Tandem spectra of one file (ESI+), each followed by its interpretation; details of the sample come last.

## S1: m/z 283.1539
pico 121.067 intens. 9
pico 137.061 intens. 25
pico 149.060 intens. 10 = C9H9O2+
pico 149.096 intens. 20 = C10H13O+
pico 161.094 intens. 20
pico 163.075 intens. 36 = C10H11O2+
pico 164.082 intens. 35
pico 165.092 intens. 29 = C10H13O2+
pico 177.091 intens. 100 = C11H13O2+
pico 178.096 intens. 23
pico 189.128 intens. 62 = C13H17O+
pico 191.106 intens. 19 = C12H15O2+
pico 219.138 intens. 88 = C14H19O2+
pico 220.142 intens. 11
What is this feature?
C15H23O5+; most likely C15H22O5 as [M+H]+. No structure assigned. Retention time: 3.5 min.

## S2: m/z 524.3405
pico 118.088 intens. 10
pico 132.106 intens. 11
pico 166.052 intens. 100 = C5H12NO3S+
pico 166.088 intens. 10
pico 167.056 intens. 11
pico 337.250 intens. 13
pico 341.280 intens. 13
pico 409.256 intens. 13 = C27H37OS+
pico 442.329 intens. 57
pico 443.332 intens. 11
pico 447.256 intens. 12 = C26H39O4S+
pico 460.343 intens. 35 = C28H46NO4+
pico 506.331 intens. 24 = C29H48NO4S+
pico 522.342 intens. 26
Annotation?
Composition C29H50NO5S+; not identified further. Likely class: Steroids and steroid derivatives. Retention time: 5.8 min.

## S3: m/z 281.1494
pico 91.056 intens. 33
pico 92.059 intens. 5
pico 113.108 intens. 16 = C6H13N2+
pico 118.066 intens. 9
pico 119.050 intens. 24 = C8H7O+
pico 120.081 intens. 18 = C8H10N+
pico 136.076 intens. 100 = C8H10NO+
pico 137.080 intens. 14
pico 141.102 intens. 22 = C7H13N2O+
pico 152.107 intens. 7 = C9H14NO+
pico 169.134 intens. 11 = C9H17N2O+
pico 215.138 intens. 9 = C10H19N2O3+
pico 216.141 intens. 7
pico 263.099 intens. 6
Best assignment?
C14H21N2O4+; most likely C14H20N2O4 as [M+H]+. No structure assigned. Retention time: 0.6 min.
Possible structures for C14H20N2O4 [M+H]+ (probability): Tyrosyl-Valine, CC(C)C(NC(=O)C(N)Cc1ccc(O)cc1)C(=O)O 0.07; CCCC(NC(=O)C(N)Cc1ccc(O)cc1)C(=O)O (in silico) 0.04; CCCC(N)C(=O)NC(Cc1ccc(O)cc1)C(=O)O 0.03; not listed 0.86

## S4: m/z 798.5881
pico 309.257 intens. 26 = C23H33+
pico 310.260 intens. 5
pico 337.252 intens. 11 = C24H33O+
pico 355.263 intens. 50 = C24H35O2+
pico 356.266 intens. 11
pico 373.273 intens. 100 = C24H37O3+
pico 374.276 intens. 25
pico 375.280 intens. 3
pico 391.284 intens. 95 = C24H39O4+
pico 392.287 intens. 25
pico 393.290 intens. 4
pico 406.295 intens. 8 = C24H40NO4+
pico 409.167 intens. 12
pico 413.266 intens. 17
Annotation?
Composition C48H80NO8+; not identified further. Another ion of the same compound would help confirm this. Retention time: 5.7 min.

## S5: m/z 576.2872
pico 126.056 intens. 7 = C6H8NO2+
pico 154.049 intens. 8 = C7H8NO3+
pico 171.076 intens. 10 = C7H11N2O3+
pico 189.087 intens. 62 = C7H13N2O4+
pico 190.089 intens. 7
pico 197.128 intens. 12 = C10H17N2O2+
pico 213.125 intens. 7
pico 215.138 intens. 23 = C10H19N2O3+
pico 217.082 intens. 100 = C8H13N2O5+
pico 218.084 intens. 10
pico 231.168 intens. 7
pico 243.132 intens. 6
pico 346.123 intens. 52 = C13H20N3O8+
pico 347.126 intens. 7
Best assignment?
C24H42N5O11+; most likely C24H41N5O11 as [M+H]+. No structure assigned. Retention time: 2.6 min.

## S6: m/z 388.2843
pico 93.072 intens. 10
pico 105.070 intens. 15 = C8H9+
pico 107.085 intens. 8 = C8H11+
pico 119.050 intens. 100 = C8H7O+
pico 133.104 intens. 14
pico 145.101 intens. 16 = C11H13+
pico 159.116 intens. 16 = C12H15+
pico 171.119 intens. 13
pico 185.135 intens. 11
pico 209.130 intens. 9
pico 215.178 intens. 8
pico 227.178 intens. 15
pico 337.253 intens. 19
pico 355.263 intens. 31
Best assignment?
Composition C24H38NO3+; not identified further. Retention time: 5.8 min.

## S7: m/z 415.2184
pico 86.101 intens. 15
pico 127.087 intens. 37 = C6H11N2O+
pico 141.065 intens. 26
pico 155.082 intens. 100 = C7H11N2O2+
pico 159.075 intens. 33
pico 173.092 intens. 16 = C7H13N2O3+
pico 187.072 intens. 48
pico 195.114 intens. 14 = C10H15N2O2+
pico 197.128 intens. 31 = C10H17N2O2+
pico 243.133 intens. 36 = C11H19N2O4+
pico 256.125 intens. 29
pico 284.123 intens. 64 = C12H18N3O5+
pico 302.133 intens. 17
pico 415.216 intens. 27 = precursor
What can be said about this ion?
C18H31N4O7+; most likely C18H30N4O7 as [M+H]+. No structure assigned. Retention time: 1.0 min.
Possible structures for C18H30N4O7 [M+H]+ (probability): CC(C)CC(NC(=O)C(CCC(=O)O)NC(=O)CNC(=O)C1CCCN1)C(=O)O (in silico) 0.06; CCC(C)C(NC(=O)C(CCC(=O)O)NC(=O)CNC(=O)C1CCCN1)C(=O)O (in silico) 0.05; not listed 0.89

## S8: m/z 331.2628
pico 91.055 intens. 42 = C7H7+
pico 105.071 intens. 97
pico 107.086 intens. 20 = C8H11+
pico 117.071 intens. 57 = C9H9+
pico 119.086 intens. 100 = C9H11+
pico 121.100 intens. 17 = C9H13+
pico 131.085 intens. 64 = C10H11+
pico 133.102 intens. 58
pico 134.106 intens. 19
pico 145.102 intens. 39 = C11H13+
pico 147.118 intens. 17
pico 149.060 intens. 15 = C9H9O2+
pico 189.165 intens. 28
pico 201.165 intens. 30
Identity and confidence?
Composition C22H35O2+; not identified further. Another ion of the same compound would help confirm this. Retention time: 7.1 min.

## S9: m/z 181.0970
pico 91.056 intens. 5
pico 93.046 intens. 3
pico 108.081 intens. 2 = C7H10N+
pico 110.034 intens. 1
pico 119.049 intens. 3 = C8H7O+
pico 121.040 intens. 3 = C6H5N2O+
pico 123.045 intens. 1
pico 135.092 intens. 4 = C8H11N2+
pico 136.075 intens. 1
pico 139.050 intens. 9 = C6H7N2O2+
pico 140.056 intens. 2
pico 163.086 intens. 42 = C9H11N2O+
pico 164.089 intens. 5
pico 181.097 intens. 100 = precursor
What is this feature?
Composition C9H13N2O2+; not identified further. Retention time: 0.4 min.

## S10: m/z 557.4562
pico 119.085 intens. 8 = C9H11+
pico 133.101 intens. 6 = C10H13+
pico 145.101 intens. 6 = C11H13+
pico 161.133 intens. 9 = C12H17+
pico 173.132 intens. 6 = C13H17+
pico 175.148 intens. 12 = C13H19+
pico 187.149 intens. 8 = C14H19+
pico 201.163 intens. 7 = C15H21+
pico 279.231 intens. 6 = C18H31O2+
pico 317.247 intens. 8 = C21H33O2+
pico 521.434 intens. 15 = C36H57O2+
pico 522.438 intens. 7
pico 539.446 intens. 12 = C36H59O3+
pico 557.456 intens. 100 = precursor
Best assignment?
Best ion formula, uncertain: C36H61O4+. Retention time: 6.5 min.

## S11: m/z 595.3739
pico 130.066 intens. 3
pico 146.059 intens. 8 = C9H8NO+
pico 159.091 intens. 18 = C10H11N2+
pico 161.133 intens. 3
pico 188.071 intens. 100 = C11H10NO2+
pico 189.073 intens. 7
pico 205.097 intens. 48 = C11H13N2O2+
pico 206.102 intens. 8
pico 319.243 intens. 4 = C24H31+
pico 337.253 intens. 6 = C24H33O+
pico 338.258 intens. 2
pico 355.263 intens. 6 = C24H35O2+
pico 541.341 intens. 6 = C35H45N2O3+
pico 559.351 intens. 5 = C35H47N2O4+
Identity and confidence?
C35H51N2O6+; most likely C35H50N2O6 as [M+H]+. No structure assigned. Retention time: 5.1 min.

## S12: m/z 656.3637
pico 120.081 intens. 4 = C8H10N+
pico 136.075 intens. 6 = C8H10NO+
pico 166.087 intens. 4
pico 217.071 intens. 7
pico 233.164 intens. 22 = C12H19N5+•
pico 249.159 intens. 5 = C14H21N2O2+
pico 261.159 intens. 20 = C15H21N2O2+
pico 262.161 intens. 3
pico 283.129 intens. 5 = C13H19N2O5+
pico 301.154 intens. 4
pico 319.165 intens. 4
pico 341.146 intens. 100 = C14H21N4O6+
pico 342.151 intens. 8
pico 374.240 intens. 3
What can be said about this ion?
C34H50N5O8+; most likely C34H49N5O8 as [M+H]+. No structure assigned. Retention time: 3.8 min.
Possible structures for C34H49N5O8 [M+H]+ (probability): CC(C)CC(NC(=O)C(N)Cc1ccccc1)C(=O)NC(CC(C)C)C(=O)NC(Cc1ccc(O)cc1)C(=O)NC(C(=O)O)C(C)O (in silico) 0.08; CCC(C)C(NC(=O)C(CC(C)C)NC(=O)C(N)Cc1ccccc1)C(=O)NC(Cc1ccc(O)cc1)C(=O)NC(C(=O)O)C(C)O (in silico) 0.03; not listed 0.89

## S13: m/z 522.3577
pico 120.082 intens. 57 = C8H10N+
pico 166.086 intens. 100 = C9H12NO2+
pico 199.149 intens. 11 = C15H19+
pico 211.148 intens. 17 = C16H19+
pico 213.161 intens. 12
pico 215.180 intens. 12 = C16H23+
pico 225.164 intens. 14 = C17H21+
pico 229.158 intens. 15
pico 243.174 intens. 12 = C17H23O+
pico 248.126 intens. 12
pico 321.256 intens. 52
pico 339.267 intens. 61 = C24H35O+
pico 504.344 intens. 56
pico 505.348 intens. 13
Best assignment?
Composition C33H48NO4+; not identified further. Retention time: 6.3 min.

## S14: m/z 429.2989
pico 155.087 intens. 36
pico 157.100 intens. 20 = C12H13+
pico 169.102 intens. 20 = C13H13+
pico 173.096 intens. 51 = C12H13O+
pico 183.118 intens. 37
pico 195.116 intens. 34 = C15H15+
pico 197.131 intens. 22
pico 209.132 intens. 31 = C16H17+
pico 210.139 intens. 40
pico 211.146 intens. 32
pico 267.174 intens. 21 = C19H23O+
pico 353.247 intens. 85 = C24H33O2+
pico 393.280 intens. 46 = C27H37O2+
pico 411.291 intens. 100 = C27H39O3+
Which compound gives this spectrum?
Composition C27H41O4+; not identified further. Retention time: 6.3 min.

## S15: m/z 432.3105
pico 147.118 intens. 22 = C11H15+
pico 158.080 intens. 16 = C7H12NO3+
pico 184.172 intens. 18
pico 194.155 intens. 16 = C12H20NO+
pico 211.150 intens. 16
pico 212.165 intens. 100 = C12H22NO2+
pico 215.181 intens. 25
pico 321.255 intens. 20
pico 339.267 intens. 18 = C24H35O+
pico 346.201 intens. 20 = C20H28NO4+
pico 357.281 intens. 19
pico 413.234 intens. 23
pico 414.299 intens. 28 = C26H40NO3+
pico 432.306 intens. 49 = precursor
Which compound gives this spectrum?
Composition C26H42NO4+; not identified further. Retention time: 5.4 min.

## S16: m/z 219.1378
pico 105.071 intens. 22
pico 116.063 intens. 30 = C9H8+•
pico 121.065 intens. 40 = C8H9O+
pico 131.085 intens. 22 = C10H11+
pico 135.083 intens. 23
pico 137.060 intens. 19 = C8H9O2+
pico 149.060 intens. 74 = C9H9O2+
pico 149.095 intens. 63
pico 159.081 intens. 32 = C11H11O+
pico 161.097 intens. 19
pico 162.068 intens. 32 = C10H10O2+•
pico 164.084 intens. 45 = C10H12O2+•
pico 177.091 intens. 100 = C11H13O2+
pico 178.095 intens. 24
What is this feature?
Composition C14H19O2+; not identified further. Retention time: 3.5 min.

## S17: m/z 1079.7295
pico 166.086 intens. 11 = C9H12NO2+
pico 321.256 intens. 2
pico 339.267 intens. 9 = C24H35O+
pico 340.270 intens. 2
pico 504.347 intens. 100 = C33H46NO3+
pico 505.350 intens. 32
pico 506.353 intens. 6
pico 522.357 intens. 37
pico 523.360 intens. 12
pico 524.363 intens. 2
pico 540.368 intens. 26
pico 541.370 intens. 8
pico 542.374 intens. 1
Best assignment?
Composition C66H99N2O10+; not identified further. Retention time: 6.3 min.

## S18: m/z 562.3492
pico 120.083 intens. 1
pico 166.086 intens. 4 = C9H12NO2+
pico 188.068 intens. 7 = C9H11NNaO2+
pico 321.258 intens. 1 = C24H33+
pico 339.265 intens. 3 = C22H36NaO+
pico 397.271 intens. 8 = C24H38NaO3+
pico 398.280 intens. 2
pico 504.347 intens. 4
pico 505.351 intens. 4 = C31H48NNaO3+•
pico 544.339 intens. 5 = C33H47NNaO4+
pico 545.344 intens. 2
pico 560.330 intens. 3
pico 560.368 intens. 3
pico 562.350 intens. 100 = precursor
Which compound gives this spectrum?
Composition C33H49NNaO5+; not identified further. Retention time: 6.3 min.

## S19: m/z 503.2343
pico 128.070 intens. 13 = C6H10NO2+
pico 131.083 intens. 7
pico 144.066 intens. 4 = C6H10NO3+
pico 171.076 intens. 10 = C7H11N2O3+
pico 197.131 intens. 19
pico 213.089 intens. 4
pico 215.103 intens. 100 = C9H15N2O4+
pico 216.107 intens. 11
pico 243.099 intens. 45
pico 243.131 intens. 13 = C6H19N4O6+
pico 244.100 intens. 5
pico 257.117 intens. 5 = C16H17O3+
pico 285.106 intens. 4
pico 372.145 intens. 5 = C20H22NO6+
Identity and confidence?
C21H35N4O10+; most likely C21H34N4O10 as [M+H]+. No structure assigned. Retention time: 2.2 min.

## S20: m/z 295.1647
pico 91.056 intens. 22
pico 102.058 intens. 6
pico 107.049 intens. 5 = C7H7O+
pico 118.067 intens. 10
pico 119.051 intens. 27
pico 120.084 intens. 5
pico 136.076 intens. 100 = C8H10NO+
pico 137.078 intens. 12
pico 150.079 intens. 5
pico 159.089 intens. 5
pico 161.112 intens. 5
pico 186.087 intens. 4
pico 234.129 intens. 5
pico 251.095 intens. 8
Which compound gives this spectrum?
C15H23N2O4+; most likely C15H22N2O4 as [M+H]+. No structure assigned. Likely class: Carboxylic acids and derivatives. Retention time: 1.7 min.

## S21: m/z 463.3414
pico 137.132 intens. 20 = C10H17+
pico 151.073 intens. 25
pico 163.146 intens. 17
pico 165.055 intens. 22 = C9H9O3+
pico 167.070 intens. 100 = C9H11O3+
pico 189.091 intens. 34 = C12H13O2+
pico 193.083 intens. 13
pico 203.107 intens. 19 = C13H15O2+
pico 207.102 intens. 23 = C12H15O3+
pico 217.124 intens. 16
pico 294.316 intens. 28
pico 312.327 intens. 12
pico 427.323 intens. 24 = C28H43O3+
pico 445.327 intens. 18
What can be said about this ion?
Composition C28H47O5+; not identified further. Retention time: 7.3 min.

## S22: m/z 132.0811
pico 80.051 intens. 10
pico 89.037 intens. 5
pico 91.060 intens. 8
pico 103.054 intens. 22 = C8H7+
pico 105.075 intens. 7
pico 106.065 intens. 6 = C7H8N+
pico 115.054 intens. 33 = C9H7+
pico 116.060 intens. 14
pico 117.058 intens. 100 = C8H7N+•
pico 118.058 intens. 9
pico 128.050 intens. 5
pico 130.064 intens. 48
pico 132.081 intens. 7 = precursor
Which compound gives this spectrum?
Composition C9H10N+; not identified further. May be an in-source fragment. Retention time: 0.9 min.

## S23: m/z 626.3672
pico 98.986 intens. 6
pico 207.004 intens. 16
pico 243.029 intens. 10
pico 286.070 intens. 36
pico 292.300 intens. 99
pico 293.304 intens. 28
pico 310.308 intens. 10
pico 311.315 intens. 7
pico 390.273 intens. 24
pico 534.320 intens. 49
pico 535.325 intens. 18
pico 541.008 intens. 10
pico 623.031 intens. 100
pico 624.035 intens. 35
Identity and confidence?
Unassigned. Retention time: 6.6 min.

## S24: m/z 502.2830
pico 126.023 intens. 64 = C2H8NO3S+
pico 159.116 intens. 35 = C12H15+
pico 161.131 intens. 23
pico 173.133 intens. 20 = C13H17+
pico 199.148 intens. 27 = C15H19+
pico 281.226 intens. 74
pico 295.241 intens. 28 = C22H31+
pico 299.237 intens. 27 = C21H31O+
pico 305.226 intens. 29 = C23H29+
pico 323.236 intens. 100 = C23H31O+
pico 324.240 intens. 29
pico 341.247 intens. 45 = C23H33O2+
pico 448.252 intens. 43 = C25H38NO4S+
pico 466.261 intens. 31 = C25H40NO5S+
Identity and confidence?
C25H44NO7S+; most likely C25H43NO7S as [M+H]+. No structure assigned. Retention time: 3.7 min.
Possible structures for C25H43NO7S [M+H]+ (probability): CC(CC(=O)NCCS(=O)(=O)O)C1CCC2C3C(O)C(O)C4CC(O)CCC4(C)C3CCC12C (in silico) 0.21; CC12CCC(O)CC1CC(O)C1C2CC(O)C2(C)C(CCCC(=O)NCCS(=O)(=O)O)CCC12 0.05; CC(CC(=O)NCCS(=O)(=O)O)C1CCC2C3C(O)CC4CC(O)CCC4(C)C3CC(O)C12C 0.03; not listed 0.71

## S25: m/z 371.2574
pico 117.070 intens. 32 = C9H9+
pico 131.084 intens. 33
pico 133.101 intens. 56 = C10H13+
pico 143.088 intens. 36
pico 145.101 intens. 61 = C11H13+
pico 147.116 intens. 48 = C11H15+
pico 157.101 intens. 33 = C12H13+
pico 159.117 intens. 69 = C12H15+
pico 161.131 intens. 33
pico 173.133 intens. 54 = C13H17+
pico 185.133 intens. 42 = C14H17+
pico 199.147 intens. 43 = C15H19+
pico 211.148 intens. 47 = C16H19+
pico 355.262 intens. 100
Best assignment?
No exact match. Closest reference: 1beta,3alpha,7alpha-Trihydroxy-5beta-cholan-24-oic Acid, CC(CCC(=O)O)C1CCC2C3C(O)CC4CC(O)CC(O)C4(C)C3CCC12C ([M+H-2H2O]+ 373.2737), shifted by -2.0157 (-H2). Ion formula C24H35O3+. Treat the relationship as a lead only. Retention time: 4.9 min.

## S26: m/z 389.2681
pico 105.071 intens. 50 = C8H9+
pico 109.066 intens. 50
pico 133.102 intens. 52 = C10H13+
pico 145.102 intens. 51
pico 147.117 intens. 73 = C11H15+
pico 159.117 intens. 62 = C12H15+
pico 161.133 intens. 50 = C12H17+
pico 199.148 intens. 51 = C15H19+
pico 215.179 intens. 66 = C16H23+
pico 327.267 intens. 43 = C23H35O+
pico 339.268 intens. 48
pico 353.247 intens. 73 = C24H33O2+
pico 355.263 intens. 100
pico 371.257 intens. 50 = C24H35O3+
Best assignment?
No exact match. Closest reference: 12-Ketolithocholic acid, CC(CCC(=O)O)C1CCC2C3CCC4CC(O)CCC4(C)C3CC(=O)C12C ([M+H-H2O]+ 373.2737), shifted by +15.9949 (+O). Ion formula C24H37O4+. The formula is firmer than the structure. Retention time: 5.5 min.

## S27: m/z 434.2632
pico 108.083 intens. 14
pico 150.093 intens. 11
pico 168.102 intens. 49 = C9H14NO2+
pico 180.103 intens. 19 = C10H14NO2+
pico 193.097 intens. 43 = C10H13N2O2+
pico 194.105 intens. 70 = C10H14N2O2+•
pico 205.096 intens. 15 = C11H13N2O2+
pico 263.175 intens. 100 = C15H23N2O2+
pico 264.178 intens. 14
pico 291.169 intens. 24
pico 308.171 intens. 56
pico 309.179 intens. 88
pico 310.182 intens. 14
pico 434.263 intens. 56 = precursor
Which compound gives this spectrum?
Composition C23H36N3O5+; not identified further. Retention time: 3.9 min.

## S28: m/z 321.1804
pico 108.081 intens. 90 = C7H10N+
pico 109.086 intens. 9
pico 126.091 intens. 22 = C7H12NO+
pico 134.096 intens. 6 = C9H12N+
pico 136.076 intens. 94 = C8H10NO+
pico 137.078 intens. 7
pico 150.092 intens. 100 = C9H12NO+
pico 151.095 intens. 8
pico 168.102 intens. 54 = C9H14NO2+
pico 169.107 intens. 6
pico 178.087 intens. 31 = C10H12NO2+
pico 179.088 intens. 6
pico 196.097 intens. 20 = C10H14NO3+
pico 233.166 intens. 9
Identity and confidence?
C17H25N2O4+; most likely C17H24N2O4 as [M+H]+. No structure assigned. Retention time: 4.0 min.

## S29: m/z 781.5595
pico 159.116 intens. 3
pico 213.165 intens. 3
pico 227.177 intens. 3
pico 313.215 intens. 8 = C21H29O2+
pico 319.242 intens. 4
pico 337.252 intens. 21 = C24H33O+
pico 338.254 intens. 5
pico 355.263 intens. 100 = C24H35O2+
pico 356.266 intens. 25
pico 357.270 intens. 3
pico 373.273 intens. 33 = C24H37O3+
pico 374.276 intens. 10
pico 391.283 intens. 13 = C24H39O4+
pico 392.284 intens. 3
Annotation?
Composition C48H77O8+; not identified further. Likely class: Steroids and steroid derivatives. Retention time: 5.8 min.

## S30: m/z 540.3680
pico 120.081 intens. 46 = C8H10N+
pico 166.086 intens. 100 = C9H12NO2+
pico 167.089 intens. 10
pico 211.148 intens. 11 = C16H19+
pico 213.164 intens. 9 = C16H21+
pico 215.179 intens. 16 = C16H23+
pico 229.158 intens. 15 = C16H21O+
pico 248.128 intens. 12 = C14H18NO3+
pico 321.257 intens. 40 = C24H33+
pico 322.260 intens. 9
pico 339.267 intens. 65 = C24H35O+
pico 340.270 intens. 17
pico 504.346 intens. 67 = C33H46NO3+
pico 505.349 intens. 24
Which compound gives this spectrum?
Composition C33H50NO5+; not identified further. Retention time: 6.3 min.

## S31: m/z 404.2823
pico 95.083 intens. 1
pico 102.056 intens. 3
pico 121.103 intens. 1
pico 149.027 intens. 15 = C5H9O3S+
pico 150.030 intens. 1
pico 166.053 intens. 23 = C5H12NO3S+
pico 167.058 intens. 1
pico 238.251 intens. 2
pico 264.270 intens. 11
pico 294.280 intens. 28 = C19H36NO+
pico 295.283 intens. 6
pico 340.284 intens. 100 = C20H38NO3+
pico 341.287 intens. 20
pico 342.292 intens. 4
Annotation?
C21H42NO4S+; most likely C21H41NO4S as [M+H]+. No structure assigned. Retention time: 6.9 min.
Possible structures for C21H41NO4S [M+H]+ (probability): 2-(hexadecanoylamino)-4-methylsulfinylbutanoic acid, CCCCCCCCCCCCCCCC(=O)NC(CCS(C)=O)C(=O)O (in silico) 0.14; not listed 0.86

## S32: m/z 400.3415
pico 81.072 intens. 15
pico 95.085 intens. 12 = C7H11+
pico 107.087 intens. 12
pico 118.086 intens. 100 = C5H12NO2+
pico 119.092 intens. 13
pico 121.100 intens. 32 = C9H13+
pico 135.115 intens. 12
pico 147.117 intens. 12 = C11H15+
pico 149.132 intens. 17 = C11H17+
pico 164.148 intens. 12
pico 187.147 intens. 11 = C14H19+
pico 247.245 intens. 12
pico 296.291 intens. 45
pico 302.796 intens. 14
Best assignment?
Composition C23H46NO4+; not identified further. Retention time: 7.0 min.

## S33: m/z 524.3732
pico 120.081 intens. 58 = C8H10N+ phenylalanine immonium
pico 121.085 intens. 5
pico 161.132 intens. 5 = C12H17+
pico 166.086 intens. 100 = C9H12NO2+ (piece *NC(Cc1ccccc1)C(=O)O)
pico 167.090 intens. 10
pico 213.163 intens. 5 = C16H21+
pico 215.178 intens. 5
pico 227.179 intens. 5 = C17H23+
pico 323.273 intens. 22 = C24H35+
pico 324.275 intens. 5
pico 341.284 intens. 20 = C24H37O+
pico 342.286 intens. 6
pico 506.362 intens. 17 = C33H48NO3+
pico 507.365 intens. 6
Best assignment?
Level 2: C33H49NO4 | [M+H]+ | C(CC(=O)NC(Cc1ccccc1)C(=O)O)C(C)C1CCC2C3CCC4CC(O)CCC4(C)C3CCC12C No standard was run, so an isomer is possible. Retention time: 7.0 min.

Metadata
Sample origin: Mus musculus
Instrument: impact
Sample: material: caecum tissue; health: healthy; method: C18 RP-UHPLC, Bruker Maxis Impact, positive ESI; extract: methanol-water (1:1)
Dataset: SEED Grants - Intestinal FXR agonism protects against colon cancer via secondary metabolites communication
Tags: SEED Grants, Mouse, GNPS, Metabolomics
Accession: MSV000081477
